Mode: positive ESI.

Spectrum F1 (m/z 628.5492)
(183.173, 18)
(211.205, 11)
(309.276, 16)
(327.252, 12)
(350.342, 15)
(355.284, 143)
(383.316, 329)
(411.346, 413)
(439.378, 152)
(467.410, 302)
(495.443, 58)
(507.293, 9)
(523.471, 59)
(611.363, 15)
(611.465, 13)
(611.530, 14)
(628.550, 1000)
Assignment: Level 3: TG 34:0 | C37H70O6 | [M+NH4]+. Only the total of carbons and double bonds is known. Elutes at 498 s.
Assigned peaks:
- 183.173: C12H23O+
- 355.284: C21H39O4+
- 383.316: C23H43O4+
- 411.346: C25H47O4+
- 439.378: C27H51O4+
- 467.410: C29H55O4+
- 523.471: C33H63O4+
- 628.550: C37H74NO6+ (precursor)

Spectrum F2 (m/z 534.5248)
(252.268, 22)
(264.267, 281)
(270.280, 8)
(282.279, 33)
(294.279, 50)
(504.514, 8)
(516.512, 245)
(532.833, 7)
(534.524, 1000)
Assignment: Head-group and chain ions give ceramide: Cer 18:1;O2/17:0, C35H69NO3, [M+H-H2O]+. Double-bond positions are not determined. Elutes at 509 s.
Assigned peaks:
- 252.268: C17H34N+
- 264.267: C18H34N+
- 282.279: C18H36NO+
- 294.279: C19H36NO+
- 516.512: C35H66NO+ loss of H2O
- 534.524: C35H68NO2+ (precursor)

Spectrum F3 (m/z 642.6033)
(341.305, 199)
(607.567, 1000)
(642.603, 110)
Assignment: Tentative composition C39H80NO5+. Elutes at 529 s.
Assigned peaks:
- 341.305: C21H41O3+
- 607.567: C39H75O4+ loss of H2O + NH3
- 642.603: C39H80NO5+ (precursor)

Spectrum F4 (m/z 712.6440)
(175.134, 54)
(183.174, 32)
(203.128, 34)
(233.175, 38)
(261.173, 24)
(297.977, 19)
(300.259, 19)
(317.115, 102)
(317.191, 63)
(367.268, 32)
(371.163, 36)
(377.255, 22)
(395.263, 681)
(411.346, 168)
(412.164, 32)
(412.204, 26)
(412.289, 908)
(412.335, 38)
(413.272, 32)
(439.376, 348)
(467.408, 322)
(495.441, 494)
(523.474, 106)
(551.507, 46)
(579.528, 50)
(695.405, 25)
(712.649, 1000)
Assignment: [M+NH4]+ of TG 40:0, C43H82O6 (rule-based lipid annotation). Only the total of carbons and double bonds is known. Elutes at 568 s.
Assigned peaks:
- 233.175: C12H25O4+
- 411.346: C25H47O4+
- 439.376: C27H51O4+
- 467.408: C29H55O4+
- 495.441: C31H59O4+
- 523.474: C33H63O4+
- 551.507: C35H67O4+
- 712.649: C43H86NO6+ (precursor)

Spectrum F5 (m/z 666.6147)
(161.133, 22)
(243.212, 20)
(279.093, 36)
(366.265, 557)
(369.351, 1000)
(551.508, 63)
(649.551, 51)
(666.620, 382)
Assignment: cholesteryl ester; CE 18:2; C45H76O2; [M+NH4]+. The chain is known only by its carbons and double bonds. Elutes at 645 s.
Assigned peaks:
- 369.351: C27H45+
- 666.620: C45H80NO2+ (precursor)

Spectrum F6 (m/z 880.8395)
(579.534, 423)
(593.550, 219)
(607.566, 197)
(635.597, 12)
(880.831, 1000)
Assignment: Likely formula C55H106O6 ([M+NH4]+, ion C55H110NO6+). Class: Glycerolipids. Elutes at 661 s.
Assigned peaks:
- 579.534: C37H71O4+
- 593.550: C38H73O4+
- 607.566: C39H75O4+
- 880.831: C55H110NO6+ (precursor)

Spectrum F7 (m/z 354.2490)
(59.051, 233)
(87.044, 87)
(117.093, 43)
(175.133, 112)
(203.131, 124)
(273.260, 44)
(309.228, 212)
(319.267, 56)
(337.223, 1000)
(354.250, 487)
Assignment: Likely formula C16H32O7 ([M+NH4]+, ion C16H36NO7+). Elutes at 766 s.
Ranked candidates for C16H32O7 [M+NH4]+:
- CC(O)COC(C)COC(C)COC(C)COC(C)COC=O (in silico), p=0.09
- O=COCCCOCCCOCCCOCCCOCCCO (in silico), p=0.05
- not listed, p=0.86
Assigned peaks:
- 87.044: C4H7O2+
- 175.133: C9H19O3+
- 309.228: C15H33O6+ loss of CH3NO
- 337.223: C16H33O7+ loss of NH3
- 354.250: C16H36NO7+ (precursor)

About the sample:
Species: Mus musculus
Method: QTOF positive mode
Material: lipid standards
Run type: standard
Project: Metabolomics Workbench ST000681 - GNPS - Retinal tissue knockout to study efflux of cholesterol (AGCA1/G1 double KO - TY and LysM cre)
Keywords: Metabolomics Workbench, ST000681, MS analysis
